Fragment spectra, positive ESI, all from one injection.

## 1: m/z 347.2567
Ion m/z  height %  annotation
107.086  100  C8H11+
119.084  94  C9H11+
159.120  59
175.150  54  C13H19+
105.069  50  C8H9+
133.104  44
131.086  43  C10H11+
121.101  41
145.101  38  C11H13+
109.101  36  C8H13+
123.116  35  C9H15+
287.237  32  C20H31O+
157.104  31
173.135  28
143.089  27
161.134  27  C12H17+
199.137  24
119.073  23
135.116  23  C10H15+
269.230  22
147.116  22  C11H15+
231.170  21
Interpretation: Composition C22H35O3+; not identified further. Estimated probability 0.99. Retention time: 1.5 min. Collision energy 20.

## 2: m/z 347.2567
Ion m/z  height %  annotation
119.086  100  C9H11+
145.101  87  C11H13+
107.085  72  C8H11+
175.148  71  C13H19+
121.103  67
133.102  66  C10H13+
105.069  59  C8H9+
173.131  59  C13H17+
109.102  55  C8H13+
161.132  54  C12H17+
159.119  49
157.101  39  C12H13+
147.116  34  C11H15+
123.113  33
135.118  33  C10H15+
269.228  33  C20H29+
187.149  29  C14H19+
159.111  28
163.148  26  C12H19+
123.120  25
287.239  24  C20H31O+
185.132  24  C14H17+
Interpretation: Composition C22H35O3+; not identified further. Estimated probability 0.99. Retention time: 1.5 min. Collision energy 20.

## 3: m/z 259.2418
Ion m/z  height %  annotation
109.101  100  C8H13+
107.087  97  C8H11+
105.071  71  C8H9+
133.101  63  C10H13+
121.100  55
203.176  52
189.164  51  C14H21+
147.117  49  C11H15+
120.086  47
149.135  33
119.087  31  C9H11+
123.111  30
177.167  27
135.120  25
161.137  19
108.080  17
163.150  16
123.120  16
135.111  16
119.080  15
111.117  14  C8H15+
190.170  13
Interpretation: Composition C19H31+; not identified further. Estimated probability 1.00. Retention time: 1.5 min. Collision energy 20.

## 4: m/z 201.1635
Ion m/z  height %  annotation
159.117  100  C12H15+
119.086  49  C9H11+
144.094  45
129.072  28
129.062  18
105.075  18
131.087  16  C10H11+
160.114  15
157.103  13
133.105  13
142.079  13
145.096  12
105.068  10  C8H9+
135.084  10
130.076  10
144.086  10
143.086  8  C11H11+
117.071  7  C9H9+
133.097  6
128.059  5
147.121  5
109.104  5
Interpretation: Composition C15H21+; not identified further. Estimated probability 0.99. Retention time: 1.5 min. Collision energy 20.

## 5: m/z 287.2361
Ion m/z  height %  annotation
119.085  100  C9H11+
107.085  95  C8H11+
105.070  86  C8H9+
121.101  80
287.236  80  precursor
109.101  73  C8H13+
133.101  68  C10H13+
147.117  60  C11H15+
159.118  57  C12H15+
131.086  44  C10H11+
231.171  41
149.132  40  C11H17+
173.134  40  C13H17+
269.226  40  C20H29+
157.102  37  C12H13+
145.103  37  C11H13+
171.119  35
161.134  33  C12H17+
123.113  33
123.121  29
143.086  28  C11H11+
199.150  27  C15H19+
Interpretation: Composition C20H31O+; not identified further. Estimated probability 1.00. Retention time: 1.5 min. Collision energy 20.

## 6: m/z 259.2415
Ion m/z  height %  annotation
121.100  100
107.086  92  C8H11+
119.086  79  C9H11+
105.070  64  C8H9+
133.101  52  C10H13+
147.115  42  C11H15+
163.151  39
109.104  34
137.125  32
177.166  31
135.116  29  C10H15+
122.106  28
203.186  22
189.158  21
134.108  20
161.135  19
149.129  18
189.169  18
175.147  17  C13H19+
106.076  15
133.077  14
125.125  13
Interpretation: Composition C19H31+; not identified further. Estimated probability 1.00. Retention time: 1.5 min. Collision energy 20.

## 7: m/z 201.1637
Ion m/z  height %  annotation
159.116  100  C12H15+
129.069  26  C10H9+
144.093  26
105.069  21  C8H9+
119.086  15  C9H11+
128.064  12
131.085  11  C10H11+
160.122  11
133.105  10
129.076  10
130.073  9
157.098  9
107.074  8
160.112  7
145.098  7
119.093  7
141.069  6
147.114  6
133.098  6
105.076  6
142.079  5
156.090  5
Interpretation: Composition C15H21+; not identified further. Estimated probability 0.99. Retention time: 1.6 min. Collision energy 20.

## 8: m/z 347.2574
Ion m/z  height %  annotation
107.085  100  C8H11+
119.085  85  C9H11+
175.148  56  C13H19+
133.103  49
121.102  48
145.102  44  C11H13+
105.070  44  C8H9+
109.103  40
135.118  35  C10H15+
159.118  35  C12H15+
157.104  33
123.117  33  C9H15+
199.147  30  C15H19+
147.119  29  C11H15+
231.173  29  C16H23O+
287.235  27  C20H31O+
269.223  26
173.128  26
143.086  25  C11H11+
161.133  23  C12H17+
131.088  20
105.076  19
Interpretation: Composition C22H35O3+; not identified further. Estimated probability 0.99. Retention time: 1.6 min. Collision energy 20.

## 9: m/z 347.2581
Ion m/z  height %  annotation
107.086  100  C8H11+
175.150  68  C13H19+
119.084  64
121.102  64
105.069  61  C8H9+
133.101  60  C10H13+
173.133  52  C13H17+
159.117  46  C12H15+
161.133  44  C12H17+
123.116  41  C9H15+
145.102  40  C11H13+
135.117  39  C10H15+
231.175  38  C16H23O+
269.223  37
131.085  36  C10H11+
109.102  35  C8H13+
143.085  32  C11H11+
213.166  30  C16H21+
147.117  30  C11H15+
119.091  29
157.101  27  C12H13+
185.132  25  C14H17+
Interpretation: Composition C22H35O3+; not identified further. Estimated probability 0.99. Retention time: 1.6 min. Collision energy 20.

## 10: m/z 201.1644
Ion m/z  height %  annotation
159.118  100  C12H15+
144.085  27
129.071  25  C10H9+
119.085  21  C9H11+
105.070  17  C8H9+
135.081  12
131.084  11  C10H11+
117.071  11  C9H9+
144.095  9
160.117  9
143.080  8
160.129  8
132.092  8
119.095  7
107.087  7  C8H11+
145.103  6  C11H13+
142.081  6
145.095  5
157.103  5  C12H13+
133.101  5  C10H13+
106.073  4
155.090  4
Interpretation: Composition C15H21+; not identified further. Estimated probability 0.99. Retention time: 1.6 min. Collision energy 20.

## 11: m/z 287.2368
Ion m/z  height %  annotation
287.236  100  precursor
119.086  97  C9H11+
107.086  84  C8H11+
105.070  74  C8H9+
121.101  65
109.101  63  C8H13+
145.102  62  C11H13+
133.100  59  C10H13+
159.118  50  C12H15+
131.086  48  C10H11+
175.149  42  C13H19+
123.117  39  C9H15+
143.087  36  C11H11+
147.118  36  C11H15+
231.176  35  C16H23O+
173.134  35  C13H17+
149.133  34  C11H17+
157.105  33
187.149  30  C14H19+
135.117  30  C10H15+
199.149  29  C15H19+
161.134  29  C12H17+
Interpretation: Composition C20H31O+; not identified further. Likely class: Prenol lipids. Estimated probability 1.00. Retention time: 1.6 min. Collision energy 20.

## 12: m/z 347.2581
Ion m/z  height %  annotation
119.087  100  C9H11+
107.086  92  C8H11+
133.101  48  C10H13+
175.151  46
105.069  43  C8H9+
159.114  36
121.101  34
161.130  32
147.116  31  C11H15+
109.103  31  C8H13+
123.116  29  C9H15+
269.222  26
287.231  25
135.118  25  C10H15+
145.098  23
185.136  20
157.103  20
171.118  20  C13H15+
163.150  19  C12H19+
231.173  18  C16H23O+
145.105  17
173.133  16  C13H17+
Interpretation: Composition C22H35O3+; not identified further. Estimated probability 0.99. Retention time: 1.6 min. Collision energy 20.

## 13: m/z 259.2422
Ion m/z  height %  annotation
119.085  100  C9H11+
107.087  99  C8H11+
105.069  90  C8H9+
121.100  67
175.152  53
109.097  46
133.104  44
177.164  41  C13H21+
161.133  34  C12H17+
149.127  34
259.240  28  precursor
137.135  25
190.175  20
149.136  20
111.118  19  C8H15+
135.118  17  C10H15+
109.102  16  C8H13+
147.113  14
120.093  12
163.133  12
120.085  12
163.148  12  C12H19+
Interpretation: Composition C19H31+; not identified further. Estimated probability 1.00. Retention time: 1.6 min. Collision energy 20.

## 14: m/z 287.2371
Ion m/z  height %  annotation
119.087  100  C9H11+
287.238  86  precursor
107.087  83  C8H11+
105.072  65
109.103  60  C8H13+
121.099  58
123.118  54  C9H15+
133.103  48  C10H13+
147.118  47  C11H15+
145.103  42  C11H13+
159.113  41
161.132  39  C12H17+
175.152  37
177.167  32
159.123  31
143.091  31
135.117  29  C10H15+
121.109  29
173.137  29
231.176  29  C16H23O+
269.227  28  C20H29+
185.126  26
Interpretation: Composition C20H31O+; not identified further. Estimated probability 1.00. Retention time: 1.6 min. Collision energy 20.

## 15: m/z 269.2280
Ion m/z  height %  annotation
157.100  100  C12H13+
133.105  58
201.166  53
105.070  32  C8H9+
107.087  32  C8H11+
119.089  26
149.136  22
128.064  22
147.119  21  C11H15+
121.105  18
199.149  16  C15H19+
201.179  15
175.148  15  C13H19+
145.105  13
143.087  13  C11H11+
159.118  13  C12H15+
109.111  13
117.075  12
145.112  12
216.188  11
269.227  11  precursor
161.135  11
Interpretation: Composition C20H29+; not identified further. Another ion of the same compound would help confirm this. Estimated probability 0.96. Retention time: 1.7 min. Collision energy 20.

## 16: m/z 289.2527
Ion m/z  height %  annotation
119.086  100  C9H11+
133.103  73
137.132  42  C10H17+
123.118  35  C9H15+
175.149  33  C13H19+
161.134  32  C12H17+
109.103  31  C8H13+
105.072  29
107.085  27  C8H11+
107.094  26
121.103  25
109.092  22
189.164  20  C14H21+
147.121  19
179.146  18
117.076  16
145.102  16  C11H13+
271.255  16
151.115  15
105.067  14
120.092  14
106.074  13
Interpretation: Composition C20H33O+; not identified further. Estimated probability 0.99. Retention time: 1.8 min. Collision energy 20.
Candidates for C20H32O [M+H]+, with the chance of each: C=C(C)C1CCC2(C)CC=C(C)CCC3OC3(C)CCC12 7%; C=CC(C)=CCC1C(=C)CCC2C(C)(CO)CCCC12C 5%; something else 88%

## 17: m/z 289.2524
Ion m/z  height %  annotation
105.071  100  C8H9+
151.113  62  C10H15O+
123.116  57  C9H15+
137.134  56  C10H17+
119.088  51
121.102  48
123.079  31  C8H11O+
271.238  25
190.164  24
131.088  23
109.100  23  C8H13+
135.123  22
161.134  22  C12H17+
215.176  21
109.105  21
107.090  20
147.118  19  C11H15+
133.109  18
289.253  17  precursor
159.117  17  C12H15+
176.157  17
187.142  15
Interpretation: Composition C20H33O+; not identified further. Estimated probability 0.99. Retention time: 1.8 min. Collision energy 20.

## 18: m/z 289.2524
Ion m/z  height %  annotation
123.118  100  C9H15+
137.133  68  C10H17+
175.144  59
107.087  55  C8H11+
109.102  42  C8H13+
138.142  36
105.071  34  C8H9+
271.230  33
119.088  29
133.103  29  C10H13+
121.102  28
151.115  28
289.249  24
177.169  23
119.081  22
123.080  22  C8H11O+
159.118  21  C12H15+
161.134  19  C12H17+
215.179  18  C16H23+
145.099  18
145.108  18
201.166  15  C15H21+
Interpretation: Composition C20H33O+; not identified further. Likely class: Prenol lipids. Estimated probability 0.98. Retention time: 1.8 min. Collision energy 20.

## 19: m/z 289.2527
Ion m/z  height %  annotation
123.118  100  C9H15+
119.087  89  C9H11+
151.109  82
109.103  66  C8H13+
215.167  64
121.102  61
107.087  60  C8H11+
133.105  51
175.149  51  C13H19+
105.071  50  C8H9+
135.117  48  C10H15+
161.142  48
137.133  47  C10H17+
107.092  46
271.247  38
151.115  36
145.109  29
110.105  26
149.131  25  C11H17+
109.068  24
147.118  24  C11H15+
123.080  22  C8H11O+
Interpretation: Composition C20H33O+; not identified further. Estimated probability 0.99. Retention time: 1.8 min. Collision energy 20.

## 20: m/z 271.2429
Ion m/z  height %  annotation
147.118  100  C11H15+
175.157  9
145.104  8
145.094  8
175.145  7
105.069  7  C8H9+
121.099  7
147.148  7
173.133  7  C13H17+
188.169  7
133.106  6
182.093  6
109.098  6
203.180  6  C15H23+
119.081  5
129.076  5
189.169  5
107.090  5
108.097  5
123.919  5
162.132  5
Interpretation: Composition C20H31+; not identified further. Another ion of the same compound would help confirm this. Estimated probability 0.93. Retention time: 1.9 min. Collision energy 20.

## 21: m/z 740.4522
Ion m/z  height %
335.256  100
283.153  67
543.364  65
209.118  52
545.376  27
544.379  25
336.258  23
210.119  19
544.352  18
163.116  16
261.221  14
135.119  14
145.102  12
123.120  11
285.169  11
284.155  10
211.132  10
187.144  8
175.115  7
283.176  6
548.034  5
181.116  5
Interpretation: Unknown. Retention time: 1.9 min. Collision energy 20.

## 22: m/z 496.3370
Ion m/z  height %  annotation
184.073  100  C5H15NO4P+
104.109  54
496.340  18  precursor
166.059  4
478.302  4
258.116  3
313.267  3
Interpretation: Composition C24H51NO7P+; not identified further. Estimated probability 0.99. Retention time: 1.9 min. Collision energy 20.

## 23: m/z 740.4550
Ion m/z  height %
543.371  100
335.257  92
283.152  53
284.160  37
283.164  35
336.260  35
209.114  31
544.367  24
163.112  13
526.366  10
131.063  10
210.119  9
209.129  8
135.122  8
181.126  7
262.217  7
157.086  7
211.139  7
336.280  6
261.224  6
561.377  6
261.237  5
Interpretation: No annotation. Retention time: 1.9 min. Collision energy 20.

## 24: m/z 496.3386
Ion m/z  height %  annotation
184.074  100
104.111  31
104.104  10
191.024  7
124.999  7  C2H6O4P+
496.333  5
109.004  3
478.325  3
185.064  3
Interpretation: Composition C24H51NO7P+; not identified further. Estimated probability 0.99. Retention time: 1.9 min. Collision energy 20.

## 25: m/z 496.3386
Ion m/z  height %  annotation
184.074  100
104.109  42
124.999  18  C2H6O4P+
111.119  5
166.061  4  C5H13NO3P+
313.284  3
186.086  3
Interpretation: LPC 16:0, C24H50NO7P, [M+H]+ (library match). Retention time: 1.9 min. Collision energy 20.

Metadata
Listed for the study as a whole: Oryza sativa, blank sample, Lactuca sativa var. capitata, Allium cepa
Mass spectrometer: Waters Xevo G2 Q-Tof
Sample: tissue: leaf, stem; organism: Stevia rebaudiana; growth med: soil (promix and vermiculite)
Dataset: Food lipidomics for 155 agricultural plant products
